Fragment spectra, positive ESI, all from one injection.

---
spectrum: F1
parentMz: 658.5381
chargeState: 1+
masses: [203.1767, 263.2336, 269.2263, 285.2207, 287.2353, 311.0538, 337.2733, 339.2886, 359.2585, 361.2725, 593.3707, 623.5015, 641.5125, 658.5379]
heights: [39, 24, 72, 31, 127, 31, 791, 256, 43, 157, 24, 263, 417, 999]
annotation: [null, null, "C20H29+", null, "C20H31O+", null, "C21H37O3+", "C21H39O3+", "C23H35O3+", "C23H37O3+", null, "C41H67O4+ (H2O + NH3 lost)", "C41H69O5+ (NH3 lost)", "C41H72NO5+ (precursor)"]
Annotation: Fragments are those of a diacylglycerol. Mass fits DG 18:2_20:4, C41H68O5, as [M+NH4]+. tR 7.2 min.

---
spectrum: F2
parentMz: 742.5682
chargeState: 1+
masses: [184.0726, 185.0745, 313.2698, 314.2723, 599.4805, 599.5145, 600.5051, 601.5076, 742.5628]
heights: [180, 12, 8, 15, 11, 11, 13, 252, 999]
annotation: ["C5H15NO4P+", null, null, null, "C35H68O5P+", "C36H72O4P+", null, null, null]
Annotation: Level 3: PC O-34:3 | C42H80NO7P | [M+H]+. tR 6.4 min.

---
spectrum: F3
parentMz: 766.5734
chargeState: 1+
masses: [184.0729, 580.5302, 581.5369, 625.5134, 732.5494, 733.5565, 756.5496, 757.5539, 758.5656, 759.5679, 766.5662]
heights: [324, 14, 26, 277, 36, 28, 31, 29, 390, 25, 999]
annotation: ["C5H15NO4P+", null, null, null, null, null, null, null, null, null, "C44H81NO7P+ (precursor)"]
Annotation: [M+H]+ of PC O-36:5, C44H80NO7P (rule-based lipid annotation). tR 6.4 min.

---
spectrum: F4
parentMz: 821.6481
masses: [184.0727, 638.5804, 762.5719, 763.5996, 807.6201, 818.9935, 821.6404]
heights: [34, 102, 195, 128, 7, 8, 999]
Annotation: Unknown. tR 8.0 min.

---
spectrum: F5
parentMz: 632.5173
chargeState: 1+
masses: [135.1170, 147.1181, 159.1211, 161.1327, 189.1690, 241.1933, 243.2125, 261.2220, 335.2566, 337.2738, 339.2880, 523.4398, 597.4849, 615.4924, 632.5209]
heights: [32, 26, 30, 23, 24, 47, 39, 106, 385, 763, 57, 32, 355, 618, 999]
annotation: ["C10H15+", null, null, null, null, "C18H25+", null, "C18H29O+", "C21H35O3+", "C21H37O3+", "C21H39O3+", null, "C39H65O4+ (H2O + NH3 lost)", null, "C39H70NO5+ (precursor)"]
Annotation: Ion C39H70NO5+, likely [M+NH4]+ of C39H66O5; structure open. Likely class: Glycerolipids. tR 6.9 min.

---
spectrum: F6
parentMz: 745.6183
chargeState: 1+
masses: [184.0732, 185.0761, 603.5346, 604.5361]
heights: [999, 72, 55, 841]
annotation: ["C5H15NO4P+", null, null, null]
Annotation: SM 37:1;O2, C42H85N2O6P, [M+H]+; sphingomyelin by its class-specific fragments. Only the total of carbons and double bonds is known. tR 7.1 min.

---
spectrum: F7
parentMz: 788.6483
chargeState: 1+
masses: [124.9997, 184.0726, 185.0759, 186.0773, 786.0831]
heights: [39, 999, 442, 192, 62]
annotation: [null, "C5H15NO4P+", null, null, null]
Annotation: ether phosphatidylcholine; PC O-37:1; C45H90NO7P; [M+H]+. tR 7.2 min.

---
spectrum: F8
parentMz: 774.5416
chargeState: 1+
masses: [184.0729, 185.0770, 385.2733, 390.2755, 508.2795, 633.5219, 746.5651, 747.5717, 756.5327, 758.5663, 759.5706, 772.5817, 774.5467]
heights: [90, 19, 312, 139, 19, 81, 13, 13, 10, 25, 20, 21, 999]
annotation: ["C5H15NO4P+", null, "C25H37O3+", "C20H41NO4P+", "C27H43NO6P+", "C43H69O3+", null, null, null, null, null, null, "C45H77NO7P+ (precursor)"]
Annotation: The ion is C45H77NO7P+. tR 6.7 min.

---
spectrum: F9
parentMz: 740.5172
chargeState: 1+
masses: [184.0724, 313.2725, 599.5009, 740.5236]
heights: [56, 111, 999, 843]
annotation: ["C5H15NO4P+", "C19H37O3+", "C39H67O4+", "C41H75NO8P+ (precursor)"]
Annotation: The ion is C41H75NO8P+. tR 6.4 min.

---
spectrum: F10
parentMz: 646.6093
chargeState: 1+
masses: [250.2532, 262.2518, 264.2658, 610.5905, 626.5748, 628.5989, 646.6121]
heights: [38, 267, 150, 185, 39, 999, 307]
annotation: [null, "C18H32N+", null, "C42H76NO+ (2 H2O lost)", null, "C42H78NO2+ (H2O lost)", "C42H80NO3+ (precursor)"]
Annotation: The ion is C42H80NO3+. Likely class: Sphingolipids. tR 8.1 min.

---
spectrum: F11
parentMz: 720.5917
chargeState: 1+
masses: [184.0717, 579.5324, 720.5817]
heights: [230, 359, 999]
annotation: ["C5H15NO4P+", "C37H71O4+", "C40H83NO7P+ (precursor)"]
Annotation: Lipid: PC O-32:0 (C40H82NO7P, [M+H]+). tR 7.8 min.

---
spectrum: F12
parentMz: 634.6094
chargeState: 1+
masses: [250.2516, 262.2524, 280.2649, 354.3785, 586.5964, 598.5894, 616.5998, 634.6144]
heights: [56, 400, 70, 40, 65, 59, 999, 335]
annotation: ["C17H32N+", "C18H32N+", null, null, null, "C41H76NO+ (2 H2O lost)", "C41H78NO2+ (H2O lost)", "C41H80NO3+ (precursor)"]
Annotation: Ion C41H80NO3+, likely [M+H]+ of C41H79NO3; structure open. tR 8.3 min.

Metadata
Organism: Homo sapiens
Material: plasma
Clinical group: Coats disease
Data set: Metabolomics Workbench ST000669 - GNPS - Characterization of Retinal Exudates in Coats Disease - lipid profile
Keywords: Metabolomics Workbench, ST000669, MS analysis
